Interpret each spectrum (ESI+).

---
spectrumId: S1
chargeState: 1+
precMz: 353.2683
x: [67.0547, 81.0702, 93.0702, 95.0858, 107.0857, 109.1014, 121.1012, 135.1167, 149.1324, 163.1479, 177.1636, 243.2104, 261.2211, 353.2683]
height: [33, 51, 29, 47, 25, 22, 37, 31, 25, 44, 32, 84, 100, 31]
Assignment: Composition C21H37O4+; not identified further. Confidence 1.00. It comes off at 21.8 min.
Peak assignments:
  67.0547 = C5H7+
  81.0702 = C6H9+
  93.0702 = C7H9+
  95.0858 = C7H11+
  107.0857 = C8H11+
  109.1014 = C8H13+
  121.1012 = C9H13+
  135.1167 = C10H15+
  149.1324 = C11H17+
  163.1479 = C12H19+
  177.1636 = C13H21+
  243.2104 = C18H27+
  261.2211 = C18H29O+ (C3H8O3 lost)
  353.2683 = precursor

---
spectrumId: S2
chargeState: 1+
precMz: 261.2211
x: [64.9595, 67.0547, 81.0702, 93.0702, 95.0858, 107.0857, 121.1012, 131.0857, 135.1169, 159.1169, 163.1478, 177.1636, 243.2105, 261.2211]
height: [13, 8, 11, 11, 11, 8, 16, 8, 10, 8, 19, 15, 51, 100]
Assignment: Composition C18H29O+; not identified further. Confidence 1.00. It comes off at 21.6 min.
Peak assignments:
  67.0547 = C5H7+
  81.0702 = C6H9+
  93.0702 = C7H9+
  95.0858 = C7H11+
  107.0857 = C8H11+
  121.1012 = C9H13+
  131.0857 = C10H11+
  135.1169 = C10H15+
  159.1169 = C12H15+
  163.1478 = C12H19+ (C6H10O lost)
  177.1636 = C13H21+ (C5H8O lost)
  243.2105 = C18H27+ (H2O lost)
  261.2211 = precursor

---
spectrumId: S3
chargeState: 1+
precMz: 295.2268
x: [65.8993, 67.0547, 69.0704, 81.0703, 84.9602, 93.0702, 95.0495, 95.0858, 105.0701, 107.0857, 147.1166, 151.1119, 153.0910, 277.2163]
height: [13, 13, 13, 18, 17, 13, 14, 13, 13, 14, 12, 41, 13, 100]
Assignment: C18H31O3+; most likely C18H30O3 as [M+H]+. No structure assigned. Confidence 0.87. It comes off at 21.4 min.
Peak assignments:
  67.0547 = C5H7+
  69.0704 = C5H9+
  81.0703 = C6H9+
  93.0702 = C7H9+
  95.0495 = C6H7O+
  95.0858 = C7H11+
  105.0701 = C8H9+
  107.0857 = C8H11+
  147.1166 = C11H15+
  151.1119 = C10H15O+
  153.0910 = C9H13O2+
  277.2163 = C18H29O2+ (H2O lost)

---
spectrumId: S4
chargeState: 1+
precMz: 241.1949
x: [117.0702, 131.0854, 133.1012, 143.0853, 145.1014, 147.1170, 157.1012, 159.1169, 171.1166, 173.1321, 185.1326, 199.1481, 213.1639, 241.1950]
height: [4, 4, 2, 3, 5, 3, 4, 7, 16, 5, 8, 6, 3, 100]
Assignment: Composition C18H25+; not identified further. Confidence 0.99. It comes off at 21.4 min.
Peak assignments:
  117.0702 = C9H9+
  131.0854 = C10H11+
  133.1012 = C10H13+
  143.0853 = C11H11+ (C7H14 lost)
  145.1014 = C11H13+ (C7H12 lost)
  147.1170 = C11H15+ (C7H10 lost)
  157.1012 = C12H13+ (C6H12 lost)
  159.1169 = C12H15+ (C6H10 lost)
  171.1166 = C13H15+ (C5H10 lost)
  173.1321 = C13H17+ (C5H8 lost)
  185.1326 = C14H17+ (C4H8 lost)
  199.1481 = C15H19+ (C3H6 lost)
  213.1639 = C16H21+ (C2H4 lost)
  241.1950 = precursor

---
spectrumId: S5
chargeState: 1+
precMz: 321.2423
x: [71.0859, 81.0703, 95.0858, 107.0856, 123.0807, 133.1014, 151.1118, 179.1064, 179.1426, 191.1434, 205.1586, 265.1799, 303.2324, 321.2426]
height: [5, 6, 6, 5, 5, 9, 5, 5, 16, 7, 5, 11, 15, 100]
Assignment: Composition C20H33O3+; not identified further. Confidence 1.00. It comes off at 21.9 min.
Peak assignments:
  71.0859 = C5H11+
  81.0703 = C6H9+
  95.0858 = C7H11+
  107.0856 = C8H11+
  123.0807 = C8H11O+
  133.1014 = C10H13+
  151.1118 = C10H15O+
  179.1064 = C11H15O2+
  179.1426 = C12H19O+
  191.1434 = C13H19O+
  205.1586 = C14H21O+
  265.1799 = C16H25O3+ (C4H8 lost)
  303.2324 = C20H31O2+ (H2O lost)
  321.2426 = precursor

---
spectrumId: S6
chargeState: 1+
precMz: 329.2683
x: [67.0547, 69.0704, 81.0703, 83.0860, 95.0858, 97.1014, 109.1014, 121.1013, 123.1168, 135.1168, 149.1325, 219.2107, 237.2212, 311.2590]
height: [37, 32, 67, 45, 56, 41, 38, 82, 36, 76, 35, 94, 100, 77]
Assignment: Composition C19H37O4+; not identified further. Confidence 1.00. It comes off at 21.9 min.
Peak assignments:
  67.0547 = C5H7+
  69.0704 = C5H9+
  81.0703 = C6H9+
  83.0860 = C6H11+
  95.0858 = C7H11+
  97.1014 = C7H13+
  109.1014 = C8H13+
  121.1013 = C9H13+
  123.1168 = C9H15+
  135.1168 = C10H15+
  149.1325 = C11H17+
  219.2107 = C16H27+
  237.2212 = C16H29O+ (C3H8O3 lost)
  311.2590 = C19H35O3+ (H2O lost)

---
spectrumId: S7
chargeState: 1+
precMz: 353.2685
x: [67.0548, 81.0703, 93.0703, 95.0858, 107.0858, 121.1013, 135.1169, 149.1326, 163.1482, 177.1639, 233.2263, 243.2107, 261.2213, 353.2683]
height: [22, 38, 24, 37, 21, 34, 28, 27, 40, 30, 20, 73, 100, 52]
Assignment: Composition C21H37O4+; not identified further. Confidence 1.00. It comes off at 21.9 min.
Peak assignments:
  67.0548 = C5H7+
  81.0703 = C6H9+
  93.0703 = C7H9+
  95.0858 = C7H11+
  107.0858 = C8H11+
  121.1013 = C9H13+
  135.1169 = C10H15+
  149.1326 = C11H17+
  163.1482 = C12H19+
  177.1639 = C13H21+
  233.2263 = C17H29+
  243.2107 = C18H27+
  261.2213 = C18H29O+ (C3H8O3 lost)
  353.2683 = precursor

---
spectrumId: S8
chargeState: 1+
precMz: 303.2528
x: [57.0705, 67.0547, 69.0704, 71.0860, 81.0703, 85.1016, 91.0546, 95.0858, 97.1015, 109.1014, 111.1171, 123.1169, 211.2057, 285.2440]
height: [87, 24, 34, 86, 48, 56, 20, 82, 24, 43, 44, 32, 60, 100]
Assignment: MG 14:0, C17H34O4, [M+H]+ (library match). Branching and the place of the chain on the backbone are not determined. It comes off at 21.6 min.
Peak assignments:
  57.0705 = C4H9+
  67.0547 = C5H7+
  69.0704 = C5H9+
  71.0860 = C5H11+
  81.0703 = C6H9+
  85.1016 = C6H13+
  95.0858 = C7H11+
  97.1015 = C7H13+
  109.1014 = C8H13+
  111.1171 = C8H15+
  123.1169 = C9H15+
  211.2057 = C14H27O+ (C3H8O3 lost)
  285.2440 = C17H33O3+ (H2O lost)

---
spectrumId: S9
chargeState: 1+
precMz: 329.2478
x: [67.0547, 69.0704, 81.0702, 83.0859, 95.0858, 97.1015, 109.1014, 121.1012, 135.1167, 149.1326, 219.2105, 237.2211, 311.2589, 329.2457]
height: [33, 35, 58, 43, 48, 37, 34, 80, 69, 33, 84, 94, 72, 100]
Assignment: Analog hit: MG 16:1 | [M+H-H2O]+ | delta +17.9906 | +F -H. Ion formula C19H34FO3+. Treat the relationship as a lead only. It comes off at 21.9 min.
Peak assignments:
  67.0547 = C5H7+
  69.0704 = C5H9+
  81.0702 = C6H9+
  83.0859 = C6H11+
  95.0858 = C7H11+
  97.1015 = C7H13+
  109.1014 = C8H13+
  121.1012 = C9H13+
  135.1167 = C10H15+
  149.1326 = C11H17+
  219.2105 = C16H27+
  237.2211 = C16H29O+ (C3H5FO2 lost)
  329.2457 = precursor

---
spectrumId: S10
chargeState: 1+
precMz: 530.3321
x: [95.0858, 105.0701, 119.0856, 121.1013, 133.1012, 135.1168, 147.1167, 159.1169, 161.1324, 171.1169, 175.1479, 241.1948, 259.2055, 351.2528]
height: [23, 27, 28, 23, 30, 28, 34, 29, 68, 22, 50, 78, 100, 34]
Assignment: C27H48NO9+; most likely C27H44O9 as [M+NH4]+. No structure assigned. Confidence 0.97. It comes off at 21.4 min.
Peak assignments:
  95.0858 = C7H11+
  105.0701 = C8H9+
  119.0856 = C9H11+
  121.1013 = C9H13+
  133.1012 = C10H13+
  135.1168 = C10H15+
  147.1167 = C11H15+
  159.1169 = C12H15+
  161.1324 = C12H17+
  171.1169 = C13H15+
  175.1479 = C13H19+
  241.1948 = C18H25+
  259.2055 = C18H27O+
  351.2528 = C21H35O4+

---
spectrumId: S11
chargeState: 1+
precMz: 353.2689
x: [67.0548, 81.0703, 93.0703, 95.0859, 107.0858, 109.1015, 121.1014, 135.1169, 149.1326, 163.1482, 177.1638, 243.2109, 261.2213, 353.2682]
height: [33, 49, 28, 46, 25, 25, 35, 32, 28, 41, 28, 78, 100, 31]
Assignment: Composition C21H37O4+; not identified further. Likely class: Fatty Acyls. Confidence 1.00. It comes off at 21.4 min.
Peak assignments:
  67.0548 = C5H7+
  81.0703 = C6H9+
  93.0703 = C7H9+
  95.0859 = C7H11+
  107.0858 = C8H11+
  109.1015 = C8H13+
  121.1014 = C9H13+
  135.1169 = C10H15+
  149.1326 = C11H17+
  163.1482 = C12H19+
  177.1638 = C13H21+
  243.2109 = C18H27+
  261.2213 = C18H29O+ (C3H8O3 lost)
  353.2682 = precursor

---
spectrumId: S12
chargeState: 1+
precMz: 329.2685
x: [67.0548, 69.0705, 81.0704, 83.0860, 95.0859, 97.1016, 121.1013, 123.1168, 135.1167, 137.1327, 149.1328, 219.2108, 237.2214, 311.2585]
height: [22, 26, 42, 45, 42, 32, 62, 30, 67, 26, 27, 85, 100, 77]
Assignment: Composition C19H37O4+; not identified further. Confidence 1.00. It comes off at 21.5 min.
Peak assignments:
  67.0548 = C5H7+
  69.0705 = C5H9+
  81.0704 = C6H9+
  83.0860 = C6H11+
  95.0859 = C7H11+
  97.1016 = C7H13+
  121.1013 = C9H13+
  123.1168 = C9H15+
  135.1167 = C10H15+
  137.1327 = C10H17+
  149.1328 = C11H17+
  219.2108 = C16H27+
  237.2214 = C16H29O+ (C3H8O3 lost)
  311.2585 = C19H35O3+ (H2O lost)

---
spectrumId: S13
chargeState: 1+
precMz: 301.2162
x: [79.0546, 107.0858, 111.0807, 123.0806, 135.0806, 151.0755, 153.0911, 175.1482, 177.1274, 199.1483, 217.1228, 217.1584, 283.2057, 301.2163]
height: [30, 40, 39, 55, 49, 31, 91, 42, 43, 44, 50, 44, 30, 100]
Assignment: Composition C20H29O2+; not identified further. Confidence 0.99. It comes off at 21.3 min.
Peak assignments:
  79.0546 = C6H7+
  107.0858 = C8H11+
  111.0807 = C7H11O+
  123.0806 = C8H11O+
  135.0806 = C9H11O+
  151.0755 = C9H11O2+
  153.0911 = C9H13O2+
  175.1482 = C13H19+
  177.1274 = C12H17O+
  199.1483 = C15H19+
  217.1228 = C14H17O2+ (C6H12 lost)
  217.1584 = C15H21O+ (C5H8O lost)
  283.2057 = C20H27O+ (H2O lost)
  301.2163 = precursor

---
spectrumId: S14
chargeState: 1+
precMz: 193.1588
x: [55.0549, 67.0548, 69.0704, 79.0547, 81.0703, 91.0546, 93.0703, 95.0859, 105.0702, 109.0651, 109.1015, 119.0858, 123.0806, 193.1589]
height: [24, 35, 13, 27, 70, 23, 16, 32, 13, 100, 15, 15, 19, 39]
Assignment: Composition C13H21O+; not identified further. Confidence 1.00. It comes off at 21.4 min.
Peak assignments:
  55.0549 = C4H7+
  67.0548 = C5H7+
  69.0704 = C5H9+
  79.0547 = C6H7+
  81.0703 = C6H9+
  91.0546 = C7H7+
  93.0703 = C7H9+
  95.0859 = C7H11+ (C6H10O lost)
  105.0702 = C8H9+ (C5H12O lost)
  109.0651 = C7H9O+ (C6H12 lost)
  109.1015 = C8H13+ (C5H8O lost)
  119.0858 = C9H11+ (C4H10O lost)
  123.0806 = C8H11O+ (C5H10 lost)
  193.1589 = precursor

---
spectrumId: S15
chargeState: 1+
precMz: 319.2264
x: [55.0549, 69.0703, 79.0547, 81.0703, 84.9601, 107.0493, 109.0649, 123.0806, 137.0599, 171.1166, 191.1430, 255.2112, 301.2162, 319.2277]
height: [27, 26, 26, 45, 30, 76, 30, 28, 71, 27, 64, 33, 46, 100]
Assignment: Composition C20H31O3+; not identified further. Confidence 1.00. It comes off at 21.9 min.
Peak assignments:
  55.0549 = C4H7+
  69.0703 = C5H9+
  79.0547 = C6H7+
  81.0703 = C6H9+
  107.0493 = C7H7O+
  109.0649 = C7H9O+
  123.0806 = C8H11O+
  137.0599 = C8H9O2+
  171.1166 = C13H15+
  191.1430 = C13H19O+
  255.2112 = C19H27+ (CH2O2 + H2O lost)
  301.2162 = C20H29O2+ (H2O lost)
  319.2277 = precursor

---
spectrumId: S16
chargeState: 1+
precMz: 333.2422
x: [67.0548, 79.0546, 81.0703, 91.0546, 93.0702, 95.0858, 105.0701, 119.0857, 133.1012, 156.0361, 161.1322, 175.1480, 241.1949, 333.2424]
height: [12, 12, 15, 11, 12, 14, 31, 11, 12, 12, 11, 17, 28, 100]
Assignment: Composition C21H33O3+; not identified further. Confidence 0.99. It comes off at 21.2 min.
Peak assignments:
  67.0548 = C5H7+
  79.0546 = C6H7+
  81.0703 = C6H9+
  91.0546 = C7H7+
  93.0702 = C7H9+
  95.0858 = C7H11+
  105.0701 = C8H9+
  119.0857 = C9H11+
  133.1012 = C10H13+
  161.1322 = C12H17+
  175.1480 = C13H19+
  241.1949 = C18H25+ (C3H8O3 lost)
  333.2424 = precursor

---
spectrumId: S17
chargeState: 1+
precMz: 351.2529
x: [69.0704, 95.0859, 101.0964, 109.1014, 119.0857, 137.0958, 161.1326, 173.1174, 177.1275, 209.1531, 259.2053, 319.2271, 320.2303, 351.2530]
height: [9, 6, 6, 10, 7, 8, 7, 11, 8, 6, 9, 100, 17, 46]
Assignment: Composition C21H35O4+; not identified further. Confidence 1.00. It comes off at 21.3 min.
Peak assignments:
  69.0704 = C5H9+
  95.0859 = C7H11+
  101.0964 = C6H13O+
  109.1014 = C8H13+
  119.0857 = C9H11+
  137.0958 = C9H13O+
  161.1326 = C12H17+
  173.1174 = C9H17O3+
  177.1275 = C12H17O+
  259.2053 = C18H27O+ (C3H8O3 lost)
  319.2271 = C20H31O3+ (CH4O lost)
  351.2530 = precursor

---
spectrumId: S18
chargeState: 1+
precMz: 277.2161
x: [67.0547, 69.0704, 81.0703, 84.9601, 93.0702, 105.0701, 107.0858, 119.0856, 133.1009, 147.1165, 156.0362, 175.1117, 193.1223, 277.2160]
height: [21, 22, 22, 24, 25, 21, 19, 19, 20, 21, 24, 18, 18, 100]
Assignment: Composition C18H29O2+; not identified further. Confidence 0.99. It comes off at 21.3 min.
Peak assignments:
  67.0547 = C5H7+
  69.0704 = C5H9+
  81.0703 = C6H9+
  93.0702 = C7H9+
  105.0701 = C8H9+
  107.0858 = C8H11+
  119.0856 = C9H11+
  133.1009 = C10H13+
  147.1165 = C11H15+
  175.1117 = C12H15O+
  193.1223 = C12H17O2+ (C6H12 lost)
  277.2160 = precursor

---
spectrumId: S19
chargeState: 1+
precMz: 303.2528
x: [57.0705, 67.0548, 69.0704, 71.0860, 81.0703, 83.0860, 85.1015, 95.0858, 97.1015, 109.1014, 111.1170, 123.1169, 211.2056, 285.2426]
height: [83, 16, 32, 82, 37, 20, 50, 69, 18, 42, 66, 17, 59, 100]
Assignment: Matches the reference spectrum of MG 14:0: C17H34O4, ion [M+H]+. It comes off at 21.4 min.
Peak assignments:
  57.0705 = C4H9+
  67.0548 = C5H7+
  69.0704 = C5H9+
  71.0860 = C5H11+
  81.0703 = C6H9+
  83.0860 = C6H11+
  85.1015 = C6H13+
  95.0858 = C7H11+
  97.1015 = C7H13+
  109.1014 = C8H13+
  111.1170 = C8H15+
  123.1169 = C9H15+
  211.2056 = C14H27O+ (C3H8O3 lost)
  285.2426 = C17H33O3+ (H2O lost)

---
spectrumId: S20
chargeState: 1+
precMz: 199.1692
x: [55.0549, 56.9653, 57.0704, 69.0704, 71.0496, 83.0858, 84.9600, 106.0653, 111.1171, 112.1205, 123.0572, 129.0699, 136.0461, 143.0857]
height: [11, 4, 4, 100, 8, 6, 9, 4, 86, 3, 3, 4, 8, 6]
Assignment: Composition C12H23O2+; not identified further. Confidence 1.00. It comes off at 21.3 min.
Peak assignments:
  55.0549 = C4H7+
  57.0704 = C4H9+
  69.0704 = C5H9+
  71.0496 = C4H7O+
  83.0858 = C6H11+
  111.1171 = C8H15+ (C4H8O2 lost)
Candidates, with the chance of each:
  CC(C)C(=O)OCC(C)(C)C(O)C(C)C as [M+H-H2O]+: 0.16
  (1-hydroxy-2,2,4-trimethylpentan-3-yl) 2-methylpropanoate, CC(C)C(=O)OC(C(C)C)C(C)(C)CO as [M+H-H2O]+: 0.07
  [(Z)-oct-5-enyl] 2-methylpropanoate, CCC=CCCCCOC(=O)C(C)C as [M+H]+: 0.04
  not listed: 0.73

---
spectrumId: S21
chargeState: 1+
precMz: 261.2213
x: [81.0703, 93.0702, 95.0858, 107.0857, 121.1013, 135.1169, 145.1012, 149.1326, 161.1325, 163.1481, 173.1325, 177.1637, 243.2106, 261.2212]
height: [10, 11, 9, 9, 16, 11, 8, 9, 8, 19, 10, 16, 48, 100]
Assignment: Composition C18H29O+; not identified further. Likely class: Fatty Acyls. Confidence 1.00. It comes off at 22.0 min.
Peak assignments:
  81.0703 = C6H9+
  93.0702 = C7H9+
  95.0858 = C7H11+
  107.0857 = C8H11+
  121.1013 = C9H13+
  135.1169 = C10H15+
  145.1012 = C11H13+
  149.1326 = C11H17+
  161.1325 = C12H17+
  163.1481 = C12H19+ (C6H10O lost)
  173.1325 = C13H17+ (C5H12O lost)
  177.1637 = C13H21+ (C5H8O lost)
  243.2106 = C18H27+ (H2O lost)
  261.2212 = precursor

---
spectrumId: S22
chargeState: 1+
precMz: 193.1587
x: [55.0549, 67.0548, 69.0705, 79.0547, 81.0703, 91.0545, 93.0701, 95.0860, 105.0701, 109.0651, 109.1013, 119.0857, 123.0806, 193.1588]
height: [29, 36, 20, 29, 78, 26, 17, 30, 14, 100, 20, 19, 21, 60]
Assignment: Composition C13H21O+; not identified further. Confidence 1.00. It comes off at 21.5 min.
Peak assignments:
  55.0549 = C4H7+
  67.0548 = C5H7+
  69.0705 = C5H9+
  79.0547 = C6H7+
  81.0703 = C6H9+
  91.0545 = C7H7+
  93.0701 = C7H9+
  95.0860 = C7H11+ (C6H10O lost)
  105.0701 = C8H9+ (C5H12O lost)
  109.0651 = C7H9O+ (C6H12 lost)
  109.1013 = C8H13+ (C5H8O lost)
  119.0857 = C9H11+ (C4H10O lost)
  123.0806 = C8H11O+ (C5H10 lost)
  193.1588 = precursor

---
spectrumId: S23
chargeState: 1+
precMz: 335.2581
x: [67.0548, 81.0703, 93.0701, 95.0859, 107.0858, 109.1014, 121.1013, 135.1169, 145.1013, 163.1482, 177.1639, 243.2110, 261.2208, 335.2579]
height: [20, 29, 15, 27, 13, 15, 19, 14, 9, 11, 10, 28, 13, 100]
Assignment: Composition C21H35O3+; not identified further. Confidence 1.00. It comes off at 22.0 min.
Peak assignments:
  67.0548 = C5H7+
  81.0703 = C6H9+
  93.0701 = C7H9+
  95.0859 = C7H11+
  107.0858 = C8H11+
  109.1014 = C8H13+
  121.1013 = C9H13+
  135.1169 = C10H15+
  145.1013 = C11H13+
  163.1482 = C12H19+
  177.1639 = C13H21+
  243.2110 = C18H27+ (C3H8O3 lost)
  335.2579 = precursor

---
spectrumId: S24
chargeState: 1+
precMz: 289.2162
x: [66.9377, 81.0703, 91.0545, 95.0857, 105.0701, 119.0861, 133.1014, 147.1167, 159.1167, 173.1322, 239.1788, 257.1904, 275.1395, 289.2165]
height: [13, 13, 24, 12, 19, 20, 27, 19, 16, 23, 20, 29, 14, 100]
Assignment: Composition C19H29O2+; not identified further. Confidence 1.00. It comes off at 21.4 min.
Peak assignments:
  81.0703 = C6H9+
  91.0545 = C7H7+
  95.0857 = C7H11+
  105.0701 = C8H9+
  119.0861 = C9H11+
  133.1014 = C10H13+
  147.1167 = C11H15+
  159.1167 = C12H15+
  173.1322 = C13H17+
  257.1904 = C18H25O+ (CH4O lost)
  289.2165 = precursor

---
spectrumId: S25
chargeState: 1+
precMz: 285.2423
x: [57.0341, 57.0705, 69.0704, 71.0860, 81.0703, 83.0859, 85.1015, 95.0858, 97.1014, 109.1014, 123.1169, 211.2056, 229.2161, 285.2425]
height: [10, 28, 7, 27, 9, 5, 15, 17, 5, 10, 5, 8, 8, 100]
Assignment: Composition C17H33O3+; not identified further. Likely class: Glycerolipids. Confidence 1.00. It comes off at 21.6 min.
Peak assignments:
  57.0341 = C3H5O+
  57.0705 = C4H9+
  69.0704 = C5H9+
  71.0860 = C5H11+
  81.0703 = C6H9+
  83.0859 = C6H11+
  85.1015 = C6H13+
  95.0858 = C7H11+
  97.1014 = C7H13+
  109.1014 = C8H13+
  123.1169 = C9H15+
  211.2056 = C14H27O+ (C3H6O2 lost)
  229.2161 = C14H29O2+ (C3H4O lost)
  285.2425 = precursor

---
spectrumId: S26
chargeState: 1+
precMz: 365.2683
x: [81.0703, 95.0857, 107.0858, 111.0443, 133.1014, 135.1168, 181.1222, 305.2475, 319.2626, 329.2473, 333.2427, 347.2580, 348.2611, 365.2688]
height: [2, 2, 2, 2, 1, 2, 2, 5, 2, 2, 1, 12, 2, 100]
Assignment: Composition C22H37O4+; not identified further. Confidence 0.98. It comes off at 21.5 min.
Peak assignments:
  81.0703 = C6H9+
  95.0857 = C7H11+
  107.0858 = C8H11+
  111.0443 = C6H7O2+
  133.1014 = C10H13+
  135.1168 = C10H15+
  181.1222 = C11H17O2+
  305.2475 = C20H33O2+ (C2H4O2 lost)
  319.2626 = C21H35O2+ (CH2O2 lost)
  329.2473 = C22H33O2+ (2 H2O lost)
  333.2427 = C21H33O3+ (CH4O lost)
  347.2580 = C22H35O3+ (H2O lost)
  365.2688 = precursor

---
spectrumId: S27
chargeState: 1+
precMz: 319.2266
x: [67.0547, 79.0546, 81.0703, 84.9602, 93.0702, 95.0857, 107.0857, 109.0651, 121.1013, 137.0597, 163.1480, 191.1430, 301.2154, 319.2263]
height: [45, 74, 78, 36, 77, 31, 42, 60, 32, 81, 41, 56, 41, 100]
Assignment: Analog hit: FA 18:3;O | [M+H-H2O]+ | delta +42.0106 | +C2H2O. That gives C20H31O3+. The scaffold is a hypothesis. It comes off at 21.7 min.
Peak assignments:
  67.0547 = C5H7+
  79.0546 = C6H7+
  81.0703 = C6H9+
  93.0702 = C7H9+
  95.0857 = C7H11+
  107.0857 = C8H11+
  109.0651 = C7H9O+
  121.1013 = C9H13+
  137.0597 = C8H9O2+
  163.1480 = C12H19+
  191.1430 = C13H19O+
  319.2263 = precursor

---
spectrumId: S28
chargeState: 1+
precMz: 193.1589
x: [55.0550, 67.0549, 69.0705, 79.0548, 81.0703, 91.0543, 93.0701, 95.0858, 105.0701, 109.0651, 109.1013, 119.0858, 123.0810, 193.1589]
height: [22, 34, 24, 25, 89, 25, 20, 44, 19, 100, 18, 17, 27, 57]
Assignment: Composition C13H21O+; not identified further. Confidence 1.00. It comes off at 21.6 min.
Peak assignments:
  55.0550 = C4H7+
  67.0549 = C5H7+
  69.0705 = C5H9+
  79.0548 = C6H7+
  81.0703 = C6H9+
  91.0543 = C7H7+
  93.0701 = C7H9+
  95.0858 = C7H11+ (C6H10O lost)
  105.0701 = C8H9+ (C5H12O lost)
  109.0651 = C7H9O+ (C6H12 lost)
  109.1013 = C8H13+ (C5H8O lost)
  119.0858 = C9H11+ (C4H10O lost)
  123.0810 = C8H11O+ (C5H10 lost)
  193.1589 = precursor

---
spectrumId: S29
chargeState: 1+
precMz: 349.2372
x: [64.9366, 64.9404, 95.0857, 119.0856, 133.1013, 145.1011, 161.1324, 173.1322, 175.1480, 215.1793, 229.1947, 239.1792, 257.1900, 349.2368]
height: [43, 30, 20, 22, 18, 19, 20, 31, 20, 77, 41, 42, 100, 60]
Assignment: Composition C21H33O4+; not identified further. Confidence 1.00. It comes off at 21.2 min.
Peak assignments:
  95.0857 = C7H11+
  119.0856 = C9H11+
  133.1013 = C10H13+
  145.1011 = C11H13+
  161.1324 = C12H17+
  173.1322 = C13H17+
  175.1480 = C13H19+
  215.1793 = C16H23+
  229.1947 = C17H25+
  239.1792 = C18H23+
  257.1900 = C18H25O+ (C3H8O3 lost)
  349.2368 = precursor

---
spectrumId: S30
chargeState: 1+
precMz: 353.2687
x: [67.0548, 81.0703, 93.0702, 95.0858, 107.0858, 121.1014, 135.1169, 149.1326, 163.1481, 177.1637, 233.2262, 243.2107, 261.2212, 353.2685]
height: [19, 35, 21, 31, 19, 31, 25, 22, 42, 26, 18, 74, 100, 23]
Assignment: Composition C21H37O4+; not identified further. Likely class: Fatty Acyls. Confidence 1.00. It comes off at 21.6 min.
Peak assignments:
  67.0548 = C5H7+
  81.0703 = C6H9+
  93.0702 = C7H9+
  95.0858 = C7H11+
  107.0858 = C8H11+
  121.1014 = C9H13+
  135.1169 = C10H15+
  149.1326 = C11H17+
  163.1481 = C12H19+
  177.1637 = C13H21+
  233.2262 = C17H29+
  243.2107 = C18H27+
  261.2212 = C18H29O+ (C3H8O3 lost)
  353.2685 = precursor

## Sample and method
Species: Pavona decussata
MS platform: ThermoTM Q-ExactiveTM mass spectrometer
Preparation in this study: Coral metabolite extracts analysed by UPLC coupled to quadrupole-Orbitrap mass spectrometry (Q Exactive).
This injection: material: coral
Project: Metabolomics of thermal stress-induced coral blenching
